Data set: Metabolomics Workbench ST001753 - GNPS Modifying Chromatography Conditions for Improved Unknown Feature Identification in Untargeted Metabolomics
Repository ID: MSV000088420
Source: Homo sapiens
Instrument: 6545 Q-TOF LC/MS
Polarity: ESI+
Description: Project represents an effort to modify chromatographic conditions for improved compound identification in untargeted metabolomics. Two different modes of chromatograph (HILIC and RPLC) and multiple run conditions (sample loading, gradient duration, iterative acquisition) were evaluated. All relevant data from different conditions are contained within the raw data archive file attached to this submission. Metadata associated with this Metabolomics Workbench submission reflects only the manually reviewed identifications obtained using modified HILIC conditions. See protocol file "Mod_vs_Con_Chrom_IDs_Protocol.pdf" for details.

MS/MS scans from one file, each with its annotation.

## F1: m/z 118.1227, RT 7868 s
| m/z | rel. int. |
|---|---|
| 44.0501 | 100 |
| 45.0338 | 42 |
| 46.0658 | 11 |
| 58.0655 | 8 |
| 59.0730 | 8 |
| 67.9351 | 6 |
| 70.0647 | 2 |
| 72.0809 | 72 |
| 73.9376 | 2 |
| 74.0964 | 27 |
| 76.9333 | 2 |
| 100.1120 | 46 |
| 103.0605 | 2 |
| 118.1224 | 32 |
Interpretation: Neutral formula C6H15NO ([M+H]+); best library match N,N-Diethylethanolamine, SMILES CCN(CC)CCO.
Peaks: m/z 44.0501 C2H6N+ (C4H10O lost) | m/z 45.0338 C2H5O+ (C4H11N lost) | m/z 46.0658 C2H8N+ (C4H8O lost) | m/z 58.0655 C3H8N+ (C3H8O lost) | m/z 70.0647 C4H8N+ (C2H8O lost) | m/z 72.0809 C4H10N+ (C2H6O lost) | m/z 74.0964 C4H12N+ (C2H4O lost) | m/z 100.1120 C6H14N+ (H2O lost) | m/z 118.1224 precursor

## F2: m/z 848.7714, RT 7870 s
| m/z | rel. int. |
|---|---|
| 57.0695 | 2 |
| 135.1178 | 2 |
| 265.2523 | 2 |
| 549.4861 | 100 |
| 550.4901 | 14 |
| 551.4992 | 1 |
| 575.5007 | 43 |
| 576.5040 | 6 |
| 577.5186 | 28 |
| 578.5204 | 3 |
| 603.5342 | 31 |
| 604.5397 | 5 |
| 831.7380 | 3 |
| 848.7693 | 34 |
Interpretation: triacylglycerol; TG 50:2; C53H98O6; [M+NH4]+.
Peaks: m/z 549.4861 C35H65O4+ | m/z 575.5007 C37H67O4+ | m/z 577.5186 C37H69O4+ | m/z 603.5342 C39H71O4+ | m/z 848.7693 precursor

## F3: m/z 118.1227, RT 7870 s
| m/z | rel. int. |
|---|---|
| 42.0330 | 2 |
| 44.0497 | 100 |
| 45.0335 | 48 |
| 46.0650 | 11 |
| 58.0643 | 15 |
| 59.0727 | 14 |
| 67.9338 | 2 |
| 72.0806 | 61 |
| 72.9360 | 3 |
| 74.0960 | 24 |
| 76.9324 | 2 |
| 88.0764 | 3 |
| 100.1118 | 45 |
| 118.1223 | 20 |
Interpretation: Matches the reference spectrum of N,N-Diethylethanolamine. Formula C6H15NO, ion [M+H]+, structure CCN(CC)CCO.
Peaks: m/z 44.0497 C2H6N+ (C4H10O lost) | m/z 45.0335 C2H5O+ (C4H11N lost) | m/z 46.0650 C2H8N+ (C4H8O lost) | m/z 58.0643 C3H8N+ (C3H8O lost) | m/z 72.0806 C4H10N+ (C2H6O lost) | m/z 74.0960 C4H12N+ (C2H4O lost) | m/z 100.1118 C6H14N+ (H2O lost) | m/z 118.1223 precursor

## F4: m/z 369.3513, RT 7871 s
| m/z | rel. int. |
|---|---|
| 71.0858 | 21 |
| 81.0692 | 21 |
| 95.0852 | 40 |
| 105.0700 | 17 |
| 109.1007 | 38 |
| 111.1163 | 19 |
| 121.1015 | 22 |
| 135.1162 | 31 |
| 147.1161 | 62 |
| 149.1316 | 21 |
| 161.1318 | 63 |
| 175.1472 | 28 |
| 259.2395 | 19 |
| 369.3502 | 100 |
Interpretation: Composition C27H45+; not identified further. Likely class: Steroids and steroid derivatives. Estimated probability 1.00.
Peaks: m/z 71.0858 C5H11+ | m/z 81.0692 C6H9+ | m/z 95.0852 C7H11+ | m/z 105.0700 C8H9+ | m/z 109.1007 C8H13+ | m/z 111.1163 C8H15+ | m/z 121.1015 C9H13+ | m/z 135.1162 C10H15+ | m/z 147.1161 C11H15+ | m/z 149.1316 C11H17+ | m/z 161.1318 C12H17+ | m/z 175.1472 C13H19+ | m/z 369.3502 precursor

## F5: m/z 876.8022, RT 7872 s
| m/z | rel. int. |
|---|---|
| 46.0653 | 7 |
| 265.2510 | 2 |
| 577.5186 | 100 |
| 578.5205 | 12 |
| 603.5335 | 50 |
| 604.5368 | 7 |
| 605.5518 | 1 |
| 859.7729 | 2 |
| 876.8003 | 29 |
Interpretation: Lipid: TG 52:2 (C55H102O6, [M+NH4]+). Only the total of carbons and double bonds is known.
Peaks: m/z 46.0653 C2H8N+ | m/z 577.5186 C37H69O4+ | m/z 603.5335 C39H71O4+ | m/z 876.8003 precursor

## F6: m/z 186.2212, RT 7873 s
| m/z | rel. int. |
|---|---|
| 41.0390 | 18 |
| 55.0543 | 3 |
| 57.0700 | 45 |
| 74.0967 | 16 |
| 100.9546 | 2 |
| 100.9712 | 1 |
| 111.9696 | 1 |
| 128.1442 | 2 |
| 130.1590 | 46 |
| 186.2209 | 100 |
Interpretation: Composition C12H28N+; not identified further. Likely class: Organonitrogen compounds. Estimated probability 1.00.
Peaks: m/z 41.0390 C3H5+ | m/z 55.0543 C4H7+ | m/z 57.0700 C4H9+ | m/z 74.0967 C4H12N+ | m/z 130.1590 C8H20N+ (C4H8 lost) | m/z 186.2209 precursor

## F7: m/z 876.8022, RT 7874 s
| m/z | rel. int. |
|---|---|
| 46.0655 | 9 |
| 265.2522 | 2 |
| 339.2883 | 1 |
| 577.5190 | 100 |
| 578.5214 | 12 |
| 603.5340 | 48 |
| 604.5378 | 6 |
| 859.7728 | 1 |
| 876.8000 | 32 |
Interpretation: triacylglycerol; TG 52:2; C55H102O6; [M+NH4]+.
Peaks: m/z 46.0655 C2H8N+ | m/z 577.5190 C37H69O4+ | m/z 603.5340 C39H71O4+ | m/z 876.8000 precursor

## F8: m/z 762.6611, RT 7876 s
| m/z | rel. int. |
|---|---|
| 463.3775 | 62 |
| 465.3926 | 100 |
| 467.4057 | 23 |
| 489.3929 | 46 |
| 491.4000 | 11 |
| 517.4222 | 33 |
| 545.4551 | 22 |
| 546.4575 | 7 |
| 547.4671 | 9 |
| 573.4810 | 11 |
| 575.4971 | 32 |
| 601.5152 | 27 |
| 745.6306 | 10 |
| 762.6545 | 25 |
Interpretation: Level 3: TG 44:3 | C47H84O6 | [M+NH4]+.
Peaks: m/z 463.3775 C29H51O4+ | m/z 465.3926 C29H53O4+ | m/z 489.3929 C31H53O4+ | m/z 517.4222 C33H57O4+ | m/z 545.4551 C35H61O4+ | m/z 601.5152 C39H69O4+ | m/z 745.6306 C47H85O6+ (NH3 lost) | m/z 762.6545 precursor

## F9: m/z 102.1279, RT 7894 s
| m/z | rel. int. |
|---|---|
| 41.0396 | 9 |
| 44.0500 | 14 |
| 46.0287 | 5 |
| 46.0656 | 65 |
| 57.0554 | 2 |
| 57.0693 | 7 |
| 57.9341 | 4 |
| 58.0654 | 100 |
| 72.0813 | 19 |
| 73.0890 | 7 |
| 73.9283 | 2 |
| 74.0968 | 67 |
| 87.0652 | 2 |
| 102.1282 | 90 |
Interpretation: Composition C6H16N+; not identified further. Estimated probability 1.00.
Peaks: m/z 44.0500 C2H6N+ (C4H10 lost) | m/z 46.0656 C2H8N+ (C4H8 lost) | m/z 57.0693 C4H9+ (C2H7N lost) | m/z 58.0654 C3H8N+ (C3H8 lost) | m/z 72.0813 C4H10N+ (C2H6 lost) | m/z 74.0968 C4H12N+ (C2H4 lost) | m/z 102.1282 precursor

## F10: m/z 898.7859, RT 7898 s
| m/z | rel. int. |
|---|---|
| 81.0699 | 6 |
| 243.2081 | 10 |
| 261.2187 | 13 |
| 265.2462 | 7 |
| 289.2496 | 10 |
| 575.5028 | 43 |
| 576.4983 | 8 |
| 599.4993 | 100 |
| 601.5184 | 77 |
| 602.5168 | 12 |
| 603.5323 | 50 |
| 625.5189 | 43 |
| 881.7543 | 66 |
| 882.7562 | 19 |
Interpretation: Lipid: TG 54:5 (C57H100O6, [M+NH4]+). Only the total of carbons and double bonds is known.
Peaks: m/z 81.0699 C6H9+ | m/z 575.5028 C37H67O4+ | m/z 576.4983 C36H66NO4+ | m/z 599.4993 C39H67O4+ | m/z 601.5184 C39H69O4+ | m/z 603.5323 C39H71O4+ | m/z 625.5189 C41H69O4+ | m/z 881.7543 C57H101O6+ (NH3 lost)

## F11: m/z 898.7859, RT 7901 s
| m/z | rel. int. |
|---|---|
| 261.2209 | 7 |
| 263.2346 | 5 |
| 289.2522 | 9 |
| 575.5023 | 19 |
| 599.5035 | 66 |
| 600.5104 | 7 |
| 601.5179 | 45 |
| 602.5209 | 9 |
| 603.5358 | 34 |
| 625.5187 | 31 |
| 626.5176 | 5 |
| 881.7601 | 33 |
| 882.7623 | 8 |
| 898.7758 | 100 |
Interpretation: Lipid: TG 54:5 (C57H100O6, [M+NH4]+).
Peaks: m/z 261.2209 C18H29O+ | m/z 289.2522 C20H33O+ | m/z 575.5023 C37H67O4+ | m/z 599.5035 C39H67O4+ | m/z 600.5104 C39H68O4+• | m/z 601.5179 C39H69O4+ | m/z 603.5358 C39H71O4+ | m/z 625.5187 C41H69O4+ | m/z 881.7601 C57H101O6+ (NH3 lost) | m/z 898.7758 precursor

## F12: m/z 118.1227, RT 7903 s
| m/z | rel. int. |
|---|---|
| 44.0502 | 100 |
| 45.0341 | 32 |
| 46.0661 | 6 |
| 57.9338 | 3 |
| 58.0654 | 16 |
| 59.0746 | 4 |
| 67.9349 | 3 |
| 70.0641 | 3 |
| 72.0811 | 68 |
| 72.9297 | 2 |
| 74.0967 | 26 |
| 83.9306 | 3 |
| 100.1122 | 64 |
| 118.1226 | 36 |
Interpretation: [M+H]+ of N,N-Diethylethanolamine (C6H15NO); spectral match. CCN(CC)CCO. Belongs to Organic nitrogen compounds > Organonitrogen compounds.
Peaks: m/z 44.0502 C2H6N+ (C4H10O lost) | m/z 45.0341 C2H5O+ (C4H11N lost) | m/z 58.0654 C3H8N+ (C3H8O lost) | m/z 70.0641 C4H8N+ (C2H8O lost) | m/z 72.0811 C4H10N+ (C2H6O lost) | m/z 74.0967 C4H12N+ (C2H4O lost) | m/z 100.1122 C6H14N+ (H2O lost) | m/z 118.1226 precursor

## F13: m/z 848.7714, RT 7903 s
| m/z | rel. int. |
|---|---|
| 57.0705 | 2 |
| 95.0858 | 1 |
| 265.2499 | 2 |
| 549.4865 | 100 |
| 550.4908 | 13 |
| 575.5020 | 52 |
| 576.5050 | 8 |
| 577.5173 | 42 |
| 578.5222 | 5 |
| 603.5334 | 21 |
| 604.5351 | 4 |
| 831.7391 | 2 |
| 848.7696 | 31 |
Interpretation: Level 3: TG 50:2 | C53H98O6 | [M+NH4]+. Only the total of carbons and double bonds is known.
Peaks: m/z 549.4865 C35H65O4+ | m/z 575.5020 C37H67O4+ | m/z 577.5173 C37H69O4+ | m/z 603.5334 C39H71O4+ | m/z 848.7696 precursor

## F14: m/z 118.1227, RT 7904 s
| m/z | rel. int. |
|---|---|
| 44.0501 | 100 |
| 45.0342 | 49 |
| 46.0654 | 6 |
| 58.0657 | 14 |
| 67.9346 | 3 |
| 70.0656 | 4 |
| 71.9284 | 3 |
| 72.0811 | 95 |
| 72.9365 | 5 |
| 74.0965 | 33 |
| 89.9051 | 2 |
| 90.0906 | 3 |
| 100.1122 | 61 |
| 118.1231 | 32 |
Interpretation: C6H15NO, seen as [M+H]+. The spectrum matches N,N-Diethylethanolamine, C(CO)N(CC)CC (MSI level 2).
Peaks: m/z 44.0501 C2H6N+ (C4H10O lost) | m/z 45.0342 C2H5O+ (C4H11N lost) | m/z 46.0654 C2H8N+ (C4H8O lost) | m/z 58.0657 C3H8N+ (C3H8O lost) | m/z 70.0656 C4H8N+ (C2H8O lost) | m/z 72.0811 C4H10N+ (C2H6O lost) | m/z 74.0965 C4H12N+ (C2H4O lost) | m/z 100.1122 C6H14N+ (H2O lost) | m/z 118.1231 precursor

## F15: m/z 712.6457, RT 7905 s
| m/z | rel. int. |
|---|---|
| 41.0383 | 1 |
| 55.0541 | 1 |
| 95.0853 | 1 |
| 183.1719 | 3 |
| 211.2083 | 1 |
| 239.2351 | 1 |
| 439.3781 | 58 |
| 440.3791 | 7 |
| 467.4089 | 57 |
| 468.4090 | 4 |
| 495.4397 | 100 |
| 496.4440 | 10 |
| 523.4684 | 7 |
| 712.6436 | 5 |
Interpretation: Lipid: TG 40:0 (C43H82O6, [M+NH4]+).
Peaks: m/z 439.3781 C27H51O4+ | m/z 467.4089 C29H55O4+ | m/z 495.4397 C31H59O4+ | m/z 523.4684 C33H63O4+ | m/z 712.6436 precursor

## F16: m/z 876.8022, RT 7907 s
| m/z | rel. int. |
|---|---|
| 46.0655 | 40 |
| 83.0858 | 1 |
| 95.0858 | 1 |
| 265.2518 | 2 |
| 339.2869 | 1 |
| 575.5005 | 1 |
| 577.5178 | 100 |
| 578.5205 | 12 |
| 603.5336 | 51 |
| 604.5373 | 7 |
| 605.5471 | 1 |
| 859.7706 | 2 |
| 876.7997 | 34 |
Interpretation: Composition C55H106NO6+; not identified further. Likely class: Glycerolipids. Estimated probability 0.99.
Peaks: m/z 577.5178 C37H69O4+ | m/z 603.5336 C39H71O4+ | m/z 876.7997 precursor

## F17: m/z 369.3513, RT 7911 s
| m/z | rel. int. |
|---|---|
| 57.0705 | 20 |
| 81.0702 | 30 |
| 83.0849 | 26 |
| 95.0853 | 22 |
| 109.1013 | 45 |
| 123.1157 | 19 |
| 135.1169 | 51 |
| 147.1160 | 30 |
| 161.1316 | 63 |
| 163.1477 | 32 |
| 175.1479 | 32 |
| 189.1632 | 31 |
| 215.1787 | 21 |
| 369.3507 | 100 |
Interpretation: Composition C27H45+; not identified further. Likely class: Steroids and steroid derivatives. Estimated probability 1.00.
Peaks: m/z 57.0705 C4H9+ | m/z 81.0702 C6H9+ | m/z 83.0849 C6H11+ | m/z 95.0853 C7H11+ | m/z 109.1013 C8H13+ | m/z 123.1157 C9H15+ | m/z 135.1169 C10H15+ | m/z 147.1160 C11H15+ | m/z 161.1316 C12H17+ | m/z 163.1477 C12H19+ | m/z 175.1479 C13H19+ | m/z 189.1632 C14H21+ | m/z 215.1787 C16H23+ | m/z 369.3507 precursor

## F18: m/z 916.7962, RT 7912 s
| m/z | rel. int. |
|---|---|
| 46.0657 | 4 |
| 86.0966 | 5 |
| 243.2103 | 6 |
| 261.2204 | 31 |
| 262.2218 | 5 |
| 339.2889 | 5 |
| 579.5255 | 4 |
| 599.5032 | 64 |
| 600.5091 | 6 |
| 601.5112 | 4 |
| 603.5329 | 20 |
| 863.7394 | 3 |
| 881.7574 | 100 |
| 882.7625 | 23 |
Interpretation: Composition C57H106NO7+; not identified further. Likely class: Glycerolipids. Estimated probability 0.94.
Peaks: m/z 243.2103 C18H27+ | m/z 261.2204 C18H29O+ | m/z 339.2889 C21H39O3+ | m/z 599.5032 C39H67O4+ | m/z 603.5329 C39H71O4+ | m/z 881.7574 C57H101O6+ (H2O + NH3 lost)

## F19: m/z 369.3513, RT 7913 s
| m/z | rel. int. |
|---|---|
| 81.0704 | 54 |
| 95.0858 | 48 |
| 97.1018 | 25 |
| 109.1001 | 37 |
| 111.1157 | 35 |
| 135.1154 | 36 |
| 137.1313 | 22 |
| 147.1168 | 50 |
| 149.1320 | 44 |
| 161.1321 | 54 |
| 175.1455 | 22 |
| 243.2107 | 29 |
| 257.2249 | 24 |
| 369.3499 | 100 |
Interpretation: Composition C27H45+; not identified further. Likely class: Steroids and steroid derivatives. Estimated probability 1.00.
Peaks: m/z 81.0704 C6H9+ | m/z 95.0858 C7H11+ | m/z 97.1018 C7H13+ | m/z 109.1001 C8H13+ | m/z 111.1157 C8H15+ | m/z 137.1313 C10H17+ | m/z 147.1168 C11H15+ | m/z 149.1320 C11H17+ | m/z 161.1321 C12H17+ | m/z 243.2107 C18H27+ | m/z 257.2249 C19H29+ | m/z 369.3499 precursor

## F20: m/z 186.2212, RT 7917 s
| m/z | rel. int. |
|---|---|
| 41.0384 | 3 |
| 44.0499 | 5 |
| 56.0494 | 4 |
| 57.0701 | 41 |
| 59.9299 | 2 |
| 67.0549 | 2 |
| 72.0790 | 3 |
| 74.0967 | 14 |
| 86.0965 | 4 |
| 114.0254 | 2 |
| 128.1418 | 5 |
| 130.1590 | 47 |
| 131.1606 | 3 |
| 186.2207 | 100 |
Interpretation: Composition C12H28N+; not identified further. Likely class: Organonitrogen compounds. Estimated probability 1.00.
Peaks: m/z 41.0384 C3H5+ | m/z 44.0499 C2H6N+ | m/z 57.0701 C4H9+ | m/z 74.0967 C4H12N+ | m/z 86.0965 C5H12N+ | m/z 130.1590 C8H20N+ (C4H8 lost) | m/z 186.2207 precursor

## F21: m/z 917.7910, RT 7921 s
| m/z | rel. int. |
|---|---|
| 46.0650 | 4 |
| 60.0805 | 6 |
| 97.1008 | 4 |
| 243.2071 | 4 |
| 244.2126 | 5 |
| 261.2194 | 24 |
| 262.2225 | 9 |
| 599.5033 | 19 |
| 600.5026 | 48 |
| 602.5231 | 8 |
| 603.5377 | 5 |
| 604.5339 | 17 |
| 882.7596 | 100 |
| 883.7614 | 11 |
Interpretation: No annotation.

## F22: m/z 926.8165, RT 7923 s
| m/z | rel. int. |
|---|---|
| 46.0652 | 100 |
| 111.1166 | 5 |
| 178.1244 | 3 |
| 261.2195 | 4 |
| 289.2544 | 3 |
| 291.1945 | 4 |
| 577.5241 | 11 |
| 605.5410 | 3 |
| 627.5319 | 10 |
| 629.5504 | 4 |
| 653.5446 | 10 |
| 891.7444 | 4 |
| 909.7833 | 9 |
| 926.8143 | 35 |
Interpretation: Composition C59H108NO6+; not identified further. Estimated probability 0.93.
Peaks: m/z 111.1166 C8H15+ | m/z 627.5319 C41H71O4+ | m/z 926.8143 precursor

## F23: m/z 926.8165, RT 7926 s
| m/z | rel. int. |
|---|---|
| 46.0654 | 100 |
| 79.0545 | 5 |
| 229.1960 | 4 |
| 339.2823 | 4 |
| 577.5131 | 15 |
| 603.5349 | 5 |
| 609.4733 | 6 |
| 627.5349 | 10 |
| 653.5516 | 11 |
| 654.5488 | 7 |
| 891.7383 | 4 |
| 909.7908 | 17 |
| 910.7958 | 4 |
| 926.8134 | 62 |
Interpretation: Composition C59H108NO6+; not identified further. Likely class: Glycerolipids. Estimated probability 0.99.
Peaks: m/z 79.0545 C6H7+ | m/z 603.5349 C39H71O4+ | m/z 627.5349 C41H71O4+ | m/z 653.5516 C43H73O4+ | m/z 909.7908 C59H105O6+ (NH3 lost) | m/z 926.8134 precursor

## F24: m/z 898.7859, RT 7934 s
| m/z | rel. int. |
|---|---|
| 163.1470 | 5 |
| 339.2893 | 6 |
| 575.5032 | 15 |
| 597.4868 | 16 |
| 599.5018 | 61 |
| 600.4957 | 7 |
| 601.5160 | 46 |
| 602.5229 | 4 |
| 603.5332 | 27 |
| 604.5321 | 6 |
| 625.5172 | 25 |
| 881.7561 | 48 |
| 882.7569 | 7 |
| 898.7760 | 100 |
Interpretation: Level 3: TG 54:5 | C57H100O6 | [M+NH4]+.
Peaks: m/z 163.1470 C12H19+ | m/z 339.2893 C21H39O3+ | m/z 575.5032 C37H67O4+ | m/z 597.4868 C39H65O4+ | m/z 599.5018 C39H67O4+ | m/z 600.4957 C38H66NO4+ | m/z 601.5160 C39H69O4+ | m/z 603.5332 C39H71O4+ | m/z 625.5172 C41H69O4+ | m/z 881.7561 C57H101O6+ (NH3 lost) | m/z 898.7760 precursor

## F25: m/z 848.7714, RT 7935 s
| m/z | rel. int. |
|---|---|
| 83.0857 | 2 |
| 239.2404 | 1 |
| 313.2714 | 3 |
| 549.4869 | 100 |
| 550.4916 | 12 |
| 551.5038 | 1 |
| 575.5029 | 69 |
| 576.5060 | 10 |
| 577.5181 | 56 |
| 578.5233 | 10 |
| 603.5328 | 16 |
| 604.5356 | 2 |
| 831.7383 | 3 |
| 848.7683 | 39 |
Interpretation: triacylglycerol; TG 50:2; C53H98O6; [M+NH4]+.
Peaks: m/z 549.4869 C35H65O4+ | m/z 575.5029 C37H67O4+ | m/z 577.5181 C37H69O4+ | m/z 603.5328 C39H71O4+ | m/z 848.7683 precursor

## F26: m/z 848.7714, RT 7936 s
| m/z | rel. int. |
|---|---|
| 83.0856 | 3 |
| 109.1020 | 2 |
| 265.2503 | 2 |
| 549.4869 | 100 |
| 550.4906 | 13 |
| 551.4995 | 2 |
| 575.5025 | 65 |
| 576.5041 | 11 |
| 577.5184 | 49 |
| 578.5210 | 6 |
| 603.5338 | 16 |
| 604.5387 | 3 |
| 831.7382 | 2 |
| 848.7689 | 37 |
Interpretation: Lipid: TG 50:2 (C53H98O6, [M+NH4]+).
Peaks: m/z 549.4869 C35H65O4+ | m/z 575.5025 C37H67O4+ | m/z 577.5184 C37H69O4+ | m/z 603.5338 C39H71O4+ | m/z 848.7689 precursor

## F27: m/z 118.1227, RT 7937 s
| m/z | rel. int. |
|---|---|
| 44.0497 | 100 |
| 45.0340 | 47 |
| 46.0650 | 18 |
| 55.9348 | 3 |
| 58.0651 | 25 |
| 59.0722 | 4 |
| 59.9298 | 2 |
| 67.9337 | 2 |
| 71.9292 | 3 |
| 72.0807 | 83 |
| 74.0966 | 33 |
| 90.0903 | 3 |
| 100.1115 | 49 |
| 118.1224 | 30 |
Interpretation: [M+H]+ of N,N-Diethylethanolamine (C6H15NO); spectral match. CCN(CC)CCO.
Peaks: m/z 44.0497 C2H6N+ (C4H10O lost) | m/z 45.0340 C2H5O+ (C4H11N lost) | m/z 46.0650 C2H8N+ (C4H8O lost) | m/z 58.0651 C3H8N+ (C3H8O lost) | m/z 72.0807 C4H10N+ (C2H6O lost) | m/z 74.0966 C4H12N+ (C2H4O lost) | m/z 100.1115 C6H14N+ (H2O lost) | m/z 118.1224 precursor

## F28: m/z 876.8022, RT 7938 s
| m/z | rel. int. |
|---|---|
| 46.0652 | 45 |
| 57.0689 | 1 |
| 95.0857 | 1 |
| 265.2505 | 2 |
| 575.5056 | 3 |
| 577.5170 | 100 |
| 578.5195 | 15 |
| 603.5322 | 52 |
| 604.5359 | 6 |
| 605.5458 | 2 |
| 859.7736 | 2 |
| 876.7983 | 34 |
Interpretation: Composition C55H106NO6+; not identified further. Likely class: Glycerolipids. Estimated probability 0.99.
Peaks: m/z 577.5170 C37H69O4+ | m/z 603.5322 C39H71O4+ | m/z 876.7983 precursor

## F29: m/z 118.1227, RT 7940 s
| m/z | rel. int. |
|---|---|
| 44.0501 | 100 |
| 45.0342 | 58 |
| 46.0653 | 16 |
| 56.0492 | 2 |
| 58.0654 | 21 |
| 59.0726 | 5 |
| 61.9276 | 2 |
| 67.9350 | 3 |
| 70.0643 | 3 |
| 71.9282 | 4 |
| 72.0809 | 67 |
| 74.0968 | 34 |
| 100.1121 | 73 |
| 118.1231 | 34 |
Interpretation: Level 2: N,N-Diethylethanolamine | C6H15NO | [M+H]+ | C(C)N(CC)CCO. (Organonitrogen compounds).
Peaks: m/z 44.0501 C2H6N+ (C4H10O lost) | m/z 45.0342 C2H5O+ (C4H11N lost) | m/z 46.0653 C2H8N+ (C4H8O lost) | m/z 56.0492 C3H6N+ (C3H10O lost) | m/z 58.0654 C3H8N+ (C3H8O lost) | m/z 70.0643 C4H8N+ (C2H8O lost) | m/z 72.0809 C4H10N+ (C2H6O lost) | m/z 74.0968 C4H12N+ (C2H4O lost) | m/z 100.1121 C6H14N+ (H2O lost) | m/z 118.1231 precursor

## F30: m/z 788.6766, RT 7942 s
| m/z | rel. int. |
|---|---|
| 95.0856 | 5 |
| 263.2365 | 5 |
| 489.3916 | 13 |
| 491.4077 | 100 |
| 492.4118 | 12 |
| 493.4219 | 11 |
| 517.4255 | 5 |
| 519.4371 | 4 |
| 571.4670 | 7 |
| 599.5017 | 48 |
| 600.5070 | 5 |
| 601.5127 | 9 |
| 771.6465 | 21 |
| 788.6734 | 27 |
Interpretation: [M+NH4]+ of TG 46:4, C49H86O6 (rule-based lipid annotation).
Peaks: m/z 95.0856 C7H11+ | m/z 263.2365 C18H31O+ | m/z 489.3916 C31H53O4+ | m/z 491.4077 C31H55O4+ | m/z 493.4219 C31H57O4+ | m/z 517.4255 C33H57O4+ | m/z 599.5017 C39H67O4+ | m/z 771.6465 C49H87O6+ (NH3 lost) | m/z 788.6734 precursor

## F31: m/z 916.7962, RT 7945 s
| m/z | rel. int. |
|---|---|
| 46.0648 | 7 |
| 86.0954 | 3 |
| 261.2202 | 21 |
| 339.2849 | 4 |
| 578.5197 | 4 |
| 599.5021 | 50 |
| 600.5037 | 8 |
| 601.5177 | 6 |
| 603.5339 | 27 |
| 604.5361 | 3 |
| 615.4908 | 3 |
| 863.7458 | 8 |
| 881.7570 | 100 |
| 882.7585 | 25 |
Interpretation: Composition C57H106NO7+; not identified further. Likely class: Glycerolipids. Estimated probability 0.94.
Peaks: m/z 261.2202 C18H29O+ | m/z 599.5021 C39H67O4+ | m/z 601.5177 C39H69O4+ | m/z 603.5339 C39H71O4+ | m/z 863.7458 C57H99O5+ (2 H2O + NH3 lost) | m/z 881.7570 C57H101O6+ (H2O + NH3 lost)

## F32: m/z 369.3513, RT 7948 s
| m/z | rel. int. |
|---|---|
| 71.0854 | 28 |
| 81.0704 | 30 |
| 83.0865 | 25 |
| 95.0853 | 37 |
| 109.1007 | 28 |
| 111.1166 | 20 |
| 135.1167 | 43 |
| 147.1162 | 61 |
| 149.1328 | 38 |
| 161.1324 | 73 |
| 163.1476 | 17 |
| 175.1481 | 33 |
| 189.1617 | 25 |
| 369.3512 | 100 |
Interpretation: Composition C27H45+; not identified further. Likely class: Steroids and steroid derivatives. Estimated probability 1.00.
Peaks: m/z 71.0854 C5H11+ | m/z 81.0704 C6H9+ | m/z 95.0853 C7H11+ | m/z 109.1007 C8H13+ | m/z 111.1166 C8H15+ | m/z 135.1167 C10H15+ | m/z 147.1162 C11H15+ | m/z 149.1328 C11H17+ | m/z 161.1324 C12H17+ | m/z 163.1476 C12H19+ | m/z 175.1481 C13H19+ | m/z 369.3512 precursor

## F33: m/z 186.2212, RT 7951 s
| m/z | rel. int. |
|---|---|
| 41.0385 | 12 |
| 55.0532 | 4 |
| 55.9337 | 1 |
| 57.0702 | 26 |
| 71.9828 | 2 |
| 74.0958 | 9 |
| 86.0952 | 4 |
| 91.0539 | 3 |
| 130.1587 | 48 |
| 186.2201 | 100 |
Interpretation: Composition C12H28N+; not identified further. Likely class: Organonitrogen compounds. Estimated probability 1.00.
Peaks: m/z 41.0385 C3H5+ | m/z 55.0532 C4H7+ | m/z 57.0702 C4H9+ | m/z 74.0958 C4H12N+ | m/z 130.1587 C8H20N+ (C4H8 lost) | m/z 186.2201 precursor
